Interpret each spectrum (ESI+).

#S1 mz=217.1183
72.0810   100 = C4H10N+, 116.0706   88 = C5H10NO2+, 74.0602   30 = C3H8NO+, 70.0654   14 = C4H8N+, 84.0808   13 = C5H10N+, 86.0965   9 = C5H12N+,
129.1021   9 = C6H13N2O+ (C3H4O3 lost), 217.1183   8 = precursor, 130.0862   7 = C6H12NO2+ (C3H5NO2 lost), 174.9914   6, 193.0019   5, 118.0862   5 = C5H12NO2+ (C4H5NO2 lost),
55.0547   4 = C4H7+, 199.1076   4 = C9H15N2O3+ (H2O lost), 147.1127   3, 56.0499   3, 200.1277   3, 84.9598   3
Call: Likely formula C9H16N2O4 ([M+H]+, ion C9H17N2O4+). Likely class: Carboxylic acids and derivatives. Elutes at 22 s.
Chance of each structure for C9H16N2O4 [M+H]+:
- H-thr-pro-oh, CC(O)C(N)C(=O)N1CCCC1C(=O)O (0.30)
- not listed (0.70)

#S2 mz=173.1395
86.0965   100 = C5H12N+ (C2H5N3O lost), 114.0913   58 = C6H12NO+ (CH5N3 lost), 173.1398   34 = precursor, 156.1131   28 = C7H14N3O+ (NH3 lost), 113.1073   23 = C6H13N2+ (CH4N2O lost), 156.1383   14,
115.0867   9 = C5H11N2O+ (C2H6N2 lost), 132.1018   9, 72.0810   8 = C4H10N+, 131.1178   8 = C6H15N2O+ (CH2N2 lost), 128.1069   7, 87.0441   6,
84.0809   5 = C5H10N+ (C2H7N3O lost), 156.1018   4, 105.0032   4, 72.0446   4, 88.0757   3, 138.0914   3
Call: Likely formula C7H16N4O ([M+H]+, ion C7H17N4O+). Likely class: Carboxylic acids and derivatives. Elutes at 23 s.
Chance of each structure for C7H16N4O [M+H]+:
- Acetylagmatine, CC(=O)NCCCCNC(=N)N (0.26)
- not listed (0.74)

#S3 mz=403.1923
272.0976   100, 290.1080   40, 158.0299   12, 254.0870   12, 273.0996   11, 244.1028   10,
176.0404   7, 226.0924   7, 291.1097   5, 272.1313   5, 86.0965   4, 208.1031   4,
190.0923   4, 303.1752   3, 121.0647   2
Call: No annotation. Elutes at 23 s.

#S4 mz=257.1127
257.1130   100 = precursor, 240.0866   42 = C11H14NO5+ (NH3 lost), 125.0709   40 = C6H9N2O+, 108.0443   22 = C6H6NO+, 212.1030   19, 149.0233   7 = C8H5O3+,
82.0652   5 = C5H8N+, 213.1067   4, 234.0650   4, 114.0913   4 = C6H12NO+, 86.0964   3 = C5H12N+, 216.0544   3,
84.9598   3, 195.1123   3 = C10H15N2O2+ (CH2O3 lost), 84.0808   3 = C5H10N+, 97.0284   2 = C5H5O2+, 241.0898   2, 111.0916   2 = C6H11N2+
Call: The ion is C11H17N2O5+. Elutes at 25 s.

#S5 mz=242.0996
242.0997   100 = precursor, 224.0894   11 = C9H15NNaO4+ (H2O lost), 112.0369   10 = C3H7NNaO2+, 153.0522   10 = C6H10NaO3+ (C3H7NO2 lost), 155.0815   5, 84.0809   3,
86.0965   3, 210.0877   2, 58.0655   2, 197.1284   1, 87.0441   1, 196.0956   1,
218.9840   1, 84.0445   1, 83.0603   1, 128.1071   1, 171.0627   1 = C6H12NaO4+ (C3H5NO lost), 70.0655   1
Call: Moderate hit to pantothenic acid, CC(C)(CO)C(O)C(=O)NCCC(=O)O; C9H17NO5 as [M+Na]+. The formula is firmer than the structure. Belongs to Organic oxygen compounds > Organooxygen compounds. Elutes at 26 s.

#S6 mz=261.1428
86.0965   100 = C5H12N+, 197.1284   98 = C10H17N2O2+ (CH2O2 + H2O lost), 84.0445   49 = C4H6NO+, 84.0809   49 = C5H10N+, 132.1019   43 = C6H14NO2+, 243.1334   39 = C11H19N2O4+ (H2O lost),
129.0658   28 = C5H9N2O2+, 162.1125   21 = C7H16NO3+ (C4H5NO2 lost), 102.0550   19 = C4H8NO2+, 144.1020   17 = C7H14NO2+, 214.1435   16, 129.1022   15 = C6H13N2O+,
143.1179   14 = C7H15N2O+, 147.1128   12 = C6H15N2O2+, 242.1523   12, 244.1176   12 = C11H18NO5+ (NH3 lost), 116.1070   12 = C6H14NO+, 96.0443   11 = C5H6NO+
Call: Likely formula C11H20N2O5 ([M+H]+, ion C11H21N2O5+). Likely class: Carboxylic acids and derivatives. Elutes at 28 s.
Chance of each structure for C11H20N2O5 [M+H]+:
- Glu-Leu, CC(C)CC(NC(=O)C(N)CCC(=O)O)C(=O)O (0.18)
- glutamylisoleucine, CCC(C)C(NC(=O)C(N)CCC(=O)O)C(=O)O (0.10)
- not listed (0.72)

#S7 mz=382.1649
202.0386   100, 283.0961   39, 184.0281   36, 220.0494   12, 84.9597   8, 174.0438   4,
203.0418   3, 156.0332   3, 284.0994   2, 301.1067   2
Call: No annotation. Elutes at 29 s.

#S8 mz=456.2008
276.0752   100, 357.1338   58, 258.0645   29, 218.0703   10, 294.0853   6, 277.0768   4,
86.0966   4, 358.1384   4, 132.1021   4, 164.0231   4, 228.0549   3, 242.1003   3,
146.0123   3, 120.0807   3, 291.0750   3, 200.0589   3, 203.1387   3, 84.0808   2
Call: Unknown. Elutes at 33 s.

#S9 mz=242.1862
225.1600   100 = C12H21N2O2+ (NH3 lost), 242.1863   65 = precursor, 86.0965   36 = C5H12N+, 84.0809   24 = C5H10N+, 89.0598   21, 197.1648   21 = C11H21N2O+ (CH3NO lost),
141.1022   21 = C7H13N2O+, 129.1023   17 = C6H13N2O+, 197.1283   17 = C10H17N2O2+ (C2H7N lost), 84.0445   13 = C4H6NO+, 161.0648   12, 132.1020   11 = C6H14NO2+,
169.0972   8 = C8H13N2O2+ (C4H11N lost), 90.0630   8, 91.0638   7, 112.0758   7 = C6H10NO+, 226.1630   7, 70.0655   7 = C4H8N+
Call: The ion is C12H24N3O2+. Elutes at 38 s.

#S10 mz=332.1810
86.0965   100 = C5H12N+, 187.1078   74 = C8H15N2O3+, 72.0811   70 = C4H10N+, 185.1649   47 = C10H21N2O+, 129.1022   21 = C6H13N2O+, 84.0809   18 = C5H10N+,
213.1598   15 = C11H21N2O2+, 215.1390   15 = C10H19N2O3+, 197.1284   15 = C10H17N2O2+, 215.1035   13 = C9H15N2O4+, 90.0550   12 = C3H8NO2+, 149.0598   11 = C9H9O2+,
127.0867   9 = C6H11N2O+, 142.0863   8 = C7H12NO2+, 186.1236   6 = C8H16N3O2+, 169.0973   6 = C8H13N2O2+, 84.0445   6 = C4H6NO+, 102.0549   6 = C4H8NO2+
Call: Likely formula C14H25N3O6 ([M+H]+, ion C14H26N3O6+). Elutes at 39 s.

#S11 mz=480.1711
210.1126   100 = C11H16NO3+, 164.1071   66 = C10H14NO+, 86.0965   37 = C5H12N+, 254.1022   29 = C12H16NO5+, 272.1128   23 = C12H18NO6+, 480.1695   18 = precursor,
96.0444   17 = C5H6NO+, 242.1863   17, 416.1561   14 = C18H26NO10+ (CH2O2 + H2O lost), 88.0393   14 = C3H6NO2+, 226.1072   13 = C11H16NO4+, 150.0918   12 = C9H12NO+,
208.0968   12 = C11H14NO3+, 155.0336   12 = C7H7O4+, 116.0707   11 = C5H10NO2+, 444.1492   11 = C19H26NO11+ (2 H2O lost), 84.0807   11 = C5H10N+, 144.1020   11 = C7H14NO2+
Call: Tentative composition C19H30NO13+. Elutes at 39 s.

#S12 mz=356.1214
224.0780   100 = C8H10N5O3+, 178.0724   63 = C7H8N5O+, 89.0598   11 = C4H9O2+, 118.0863   9 = C5H12NO2+, 239.1490   7, 133.0858   6,
122.0963   5 = C8H12N+, 105.0700   5 = C8H9+, 147.0588   5, 110.0715   5 = C5H8N3+, 86.0966   4 = C5H12N+, 225.0792   4,
156.0767   3, 72.0811   3, 206.0675   3, 70.0654   3, 100.0755   3, 104.0706   2
Call: Likely formula C13H17N5O7 ([M+H]+, ion C13H18N5O7+). Elutes at 42 s.
Chance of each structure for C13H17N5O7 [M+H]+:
- CC(Nc1nc(O)c2ncn(C3OC(CO)C(O)C3O)c2n1)C(=O)O (0.29)
- not listed (0.71)

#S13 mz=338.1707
129.1023   100 = C6H13N2O+, 120.0808   90 = C8H10N+, 136.0756   81 = C8H10NO+, 72.0810   65 = C4H10N+, 193.0974   49 = C10H13N2O2+, 182.0810   46 = C9H12NO3+,
184.1693   45, 221.1285   33 = C12H17N2O2+, 86.0965   29 = C5H12N+, 320.8992   29, 315.8841   28, 166.0863   25 = C9H12NO2+,
165.0546   23 = C9H9O3+, 338.1730   22 = precursor, 70.0654   21 = C4H8N+, 147.0443   21 = C9H7O2+, 314.8811   16, 191.1174   16 = C11H15N2O+
Call: Likely formula C16H23N3O5 ([M+H]+, ion C16H24N3O5+). Elutes at 67 s.
Chance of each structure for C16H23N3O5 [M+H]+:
- Gly-Val-Tyr, CC(C)C(NC(=O)CN)C(=O)NC(Cc1ccc(O)cc1)C(=O)O (0.19)
- Val-Gly-Tyr, CC(C)C(N)C(=O)NCC(=O)NC(Cc1ccc(O)cc1)C(=O)O (0.04)
- not listed (0.77)

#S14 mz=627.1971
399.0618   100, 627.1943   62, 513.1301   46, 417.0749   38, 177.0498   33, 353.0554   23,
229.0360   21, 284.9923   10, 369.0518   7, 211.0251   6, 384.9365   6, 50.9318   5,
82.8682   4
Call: Not annotated. Elutes at 105 s.

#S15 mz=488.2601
70.0654   100 = C4H8N+, 230.1390   83 = C11H20NO4+, 229.1543   81 = C11H21N2O3+, 213.1232   70 = C10H17N2O3+, 393.2094   65, 452.2382   59 = C22H34N3O7+ (2 H2O lost),
212.1281   51 = C11H18NO3+, 309.1802   50 = C16H25N2O4+, 404.2199   47 = C21H30N3O5+ (CH8O4 lost), 357.0827   47, 194.1171   39 = C11H16NO2+, 261.1604   35 = C15H21N2O2+,
291.1683   31, 260.9331   28, 73.0287   28 = C3H5O2+, 86.0966   25 = C5H12N+, 428.8550   24, 394.2123   22
Call: Likely formula C22H37N3O9 ([M+H]+, ion C22H38N3O9+). Elutes at 107 s.
Chance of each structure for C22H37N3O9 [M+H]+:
- CC(C)CC(NCC(=O)C(O)C(O)C(O)CO)C(=O)N1CCCC1C(=O)N1CCCC1C(=O)O (in silico) (0.12)
- CCC(C)C(NCC(=O)C(O)C(O)C(O)CO)C(=O)N1CCCC1C(=O)N1CCCC1C(=O)O (in silico) (0.04)
- not listed (0.84)

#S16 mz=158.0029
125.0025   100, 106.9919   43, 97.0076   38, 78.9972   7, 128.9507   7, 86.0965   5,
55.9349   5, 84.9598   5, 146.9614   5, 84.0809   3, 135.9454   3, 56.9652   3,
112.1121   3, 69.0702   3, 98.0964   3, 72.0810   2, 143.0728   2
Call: Unknown. Elutes at 115 s.

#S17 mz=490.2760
263.1750   100 = C15H23N2O2+, 230.1386   92 = C11H20NO4+, 291.1699   78, 311.1957   64 = C16H27N2O4+, 198.1122   55 = C10H16NO3+, 406.2333   46 = C21H32N3O5+ (CH8O4 lost),
116.0706   38 = C5H10NO2+, 216.1231   36 = C10H18NO4+, 339.1903   28 = C17H27N2O5+, 321.1806   25, 248.1490   22 = C11H22NO5+, 212.1286   22 = C11H18NO3+,
86.0965   19 = C5H12N+, 293.1851   19 = C16H25N2O3+, 164.1074   18 = C10H14NO+, 357.2026   17 = C17H29N2O6+, 329.2063   17 = C16H29N2O5+, 150.0913   16 = C9H12NO+
Call: Likely formula C22H39N3O9 ([M+H]+, ion C22H40N3O9+). Likely class: Carboxylic acids and derivatives. Elutes at 117 s.

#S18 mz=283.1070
188.0706   100 = C11H10NO2+ (C5H5NO lost), 146.0600   60 = C9H8NO+, 89.0597   45, 133.0859   20, 96.0443   10 = C5H6NO+, 144.0808   10 = C10H10N+,
118.0651   6 = C8H8N+, 216.0909   6, 189.0741   5, 177.1122   3, 169.0971   3, 117.0546   3,
170.0600   3, 283.1093   3 = precursor, 147.0637   2, 86.0965   2, 72.0810   2
Call: The ion is C16H15N2O3+. Elutes at 127 s.
Chance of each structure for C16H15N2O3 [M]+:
- O=C(O)C(Cc1c[nH]c2ccccc12)[n+]1cccc(O)c1 (in silico) (0.23)
- not listed (0.77)

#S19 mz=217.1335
217.1336   100 = precursor, 97.0760   99 = C5H9N2+, 121.0648   94 = C8H9O+ (C5H8N2 lost), 86.0965   7 = C5H12N+, 198.1487   7, 84.9598   7,
72.0810   7 = C4H10N+, 84.0808   7 = C5H10N+, 93.0699   5 = C7H9+, 70.0654   5 = C4H8N+, 177.0221   4, 200.1282   4,
86.0603   4, 56.9652   3, 87.0441   3, 194.9433   3, 122.0683   3, 195.0329   3
Call: The ion is C13H17N2O+. Elutes at 136 s.

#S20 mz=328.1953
89.0598   100 = C4H9O2+, 133.0859   53, 73.0287   38 = C3H5O2+, 283.1747   24 = C12H27O7+ (CH3NO lost), 70.0654   20, 117.0546   18 = C5H9O3+,
215.1392   15, 177.1122   13 = C8H17O4+, 86.0965   6, 311.1688   6 = C13H27O8+ (NH3 lost), 87.0441   5 = C4H7O2+, 136.0758   5,
59.0496   4 = C3H7O+, 90.0630   4, 169.1335   4, 183.1492   4, 197.1284   4, 134.0893   3
Call: The ion is C13H30NO8+. Elutes at 145 s.

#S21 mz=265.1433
175.0755   100 = C11H11O2+ (C4H10O2 lost), 135.0805   87 = C9H11O+, 265.1428   68 = precursor, 203.1065   64 = C13H15O2+ (C2H6O2 lost), 175.1115   61 = C12H15O+ (C3H6O3 lost), 247.1326   60 = C15H19O3+ (H2O lost),
119.0855   59 = C9H11+, 187.1118   57 = C13H15O+ (C2H6O3 lost), 161.0961   54 = C11H13O+, 159.1169   49 = C12H15+, 201.1272   49 = C14H17O+ (CH2O2 + H2O lost), 165.0910   48 = C10H13O2+,
105.0699   47 = C8H9+, 159.0806   43 = C11H11O+, 147.0804   42 = C10H11O+, 95.0492   39 = C6H7O+, 121.0648   38 = C8H9O+, 229.1224   35 = C15H17O2+ (2 H2O lost)
Call: Level 4: C15H21O4+. Elutes at 145 s.

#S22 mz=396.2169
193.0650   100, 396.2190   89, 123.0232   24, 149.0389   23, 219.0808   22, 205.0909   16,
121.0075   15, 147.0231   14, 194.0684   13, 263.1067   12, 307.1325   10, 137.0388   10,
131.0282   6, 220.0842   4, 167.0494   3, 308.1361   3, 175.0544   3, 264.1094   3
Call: Unknown. Elutes at 147 s.

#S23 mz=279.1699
120.0808   100 = C8H10N+, 86.0965   28 = C5H12N+, 113.0597   12, 204.0438   12, 124.0869   6, 279.1696   5 = precursor,
156.0113   5, 132.1019   4 = C6H14NO2+, 121.0841   3, 233.1649   3 = C14H21N2O+ (CH2O2 lost), 89.0597   3, 108.0443   3,
72.0811   2 = C4H10N+, 84.0808   2 = C5H10N+, 70.0655   2 = C4H8N+
Call: Formula C15H22N2O3, ion [M+H]+. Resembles H-Phe-Leu-OH (CC(C)CC(NC(=O)C(N)Cc1ccccc1)C(=O)O) but not peak for peak; possibly an isomer. Alternative with the same formula: Phenylalanylisoleucine (CCC(C)C(NC(=O)C(N)Cc1ccccc1)C(=O)O). Belongs to Organic acids and derivatives > Carboxylic acids and derivatives. Elutes at 151 s.

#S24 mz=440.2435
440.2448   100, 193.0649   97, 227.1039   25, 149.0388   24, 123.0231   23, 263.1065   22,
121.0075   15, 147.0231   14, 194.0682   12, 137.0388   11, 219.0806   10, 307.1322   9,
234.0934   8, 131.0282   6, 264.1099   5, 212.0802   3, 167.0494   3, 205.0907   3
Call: Not annotated. Elutes at 157 s.

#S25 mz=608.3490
89.0597   100 = C4H9O2+, 133.0859   63, 177.1121   17 = C8H17O4+, 459.2798   13 = C20H43O11+, 87.0441   8 = C4H7O2+, 221.1383   3,
131.0703   3
Call: Likely formula C25H50O15 ([M+NH4]+, ion C25H54NO15+). Likely class: Organooxygen compounds. Elutes at 163 s.
Chance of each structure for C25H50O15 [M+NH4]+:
- OCCOCCOCCOCCOCCOCCOCCOCCOCCOCCOC1OCC(O)C(O)C1O (in silico) (0.13)
- OCCOCCOCCOCCOCCOCCOCCOCCOCCOCCOC1OC(CO)C(O)C1O (in silico) (0.06)
- O=C(O)OCCOCCOCCOCCOCCOCCOCCOCCOCCOCCOCCOCCO (0.04)
- not listed (0.77)

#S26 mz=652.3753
89.0597   100 = C4H9O2+, 133.0859   67, 177.1120   19 = C8H17O4+, 213.1227   15, 70.0655   12, 503.3061   10 = C22H47O12+,
87.0442   9 = C4H7O2+, 86.0964   7, 116.0706   6, 447.3491   2, 271.1308   2, 343.0432   2,
129.1011   2, 72.0811   2, 136.0761   2, 110.0715   2, 84.0447   2, 212.0744   2
Call: Likely formula C27H54O16 ([M+NH4]+, ion C27H58NO16+). Likely class: Organooxygen compounds. Elutes at 171 s.
Chance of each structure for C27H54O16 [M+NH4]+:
- OCCOCCOCCOCCOCCOCCOCCOCCOCCOCCOCCOC1OCC(O)C(O)C1O (in silico) (0.13)
- OCCOCCOCCOCCOCCOCCOCCOCCOCCOCCOCCOC1OC(CO)C(O)C1O (in silico) (0.03)
- COC(=O)C(O)C(O)COCCOCCOCCOCCOCCOCCOCCOCCOCCOCCOCCO (in silico) (0.03)
- not listed (0.81)

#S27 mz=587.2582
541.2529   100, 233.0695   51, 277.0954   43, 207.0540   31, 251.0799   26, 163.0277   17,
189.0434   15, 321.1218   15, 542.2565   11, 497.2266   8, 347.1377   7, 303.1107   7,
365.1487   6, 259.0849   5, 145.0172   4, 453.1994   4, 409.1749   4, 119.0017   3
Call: No confident match or formula. Elutes at 172 s.

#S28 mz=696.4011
89.0598   100 = C4H9O2+, 133.0860   63, 177.1121   17 = C8H17O4+, 87.0442   12 = C4H7O2+, 547.3334   5 = C24H51O13+, 131.0703   4 = C6H11O3+,
221.1385   3, 447.3476   2
Call: Likely formula C29H58O17 ([M+NH4]+, ion C29H62NO17+). Likely class: Organooxygen compounds. Elutes at 175 s.
Chance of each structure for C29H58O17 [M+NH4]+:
- OCCOCCOCCOCCOCCOCCOCCOCCOCCOCCOCCOCCOC1OCC(O)C(O)C1O (in silico) (0.14)
- OCCOCCOCCOCCOCCOCCOCCOCCOCCOCCOCCOCCOC1OC(CO)C(O)C1O (in silico) (0.04)
- not listed (0.82)

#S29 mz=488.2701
89.0598   100 = C4H9O2+, 145.0496   68 = C6H9O4+, 133.0859   62, 101.0598   28 = C5H9O2+, 73.0287   25 = C3H5O2+, 99.0441   20 = C5H7O2+,
87.0441   20 = C4H7O2+, 177.1122   16 = C8H17O4+, 233.1021   16 = C10H17O6+, 189.0757   13 = C8H13O5+, 428.8535   11, 86.0965   9,
277.1273   8, 131.0705   7 = C6H11O3+, 371.2285   6 = C16H35O9+, 145.0859   6 = C7H13O3+, 70.0654   6, 103.0390   5 = C4H7O3+
Call: Likely formula C20H38O12 ([M+NH4]+, ion C20H42NO12+). Elutes at 176 s.
Chance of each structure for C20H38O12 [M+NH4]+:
- O=C(O)CCC(=O)OCCOCCOCCOCCOCCOCCOCCOCCO (in silico) (0.19)
- not listed (0.81)

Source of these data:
Species: Homo sapiens
Acquired on: Q Exactive
Study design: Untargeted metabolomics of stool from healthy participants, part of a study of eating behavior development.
Sample metadata: clinical group: healthy; method: C18 RP-UHPLC, Q Exactive, positive mode; extract: ethanol-water (9:1); material: stool
Study: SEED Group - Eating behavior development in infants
Tags: Metabolomics
Repository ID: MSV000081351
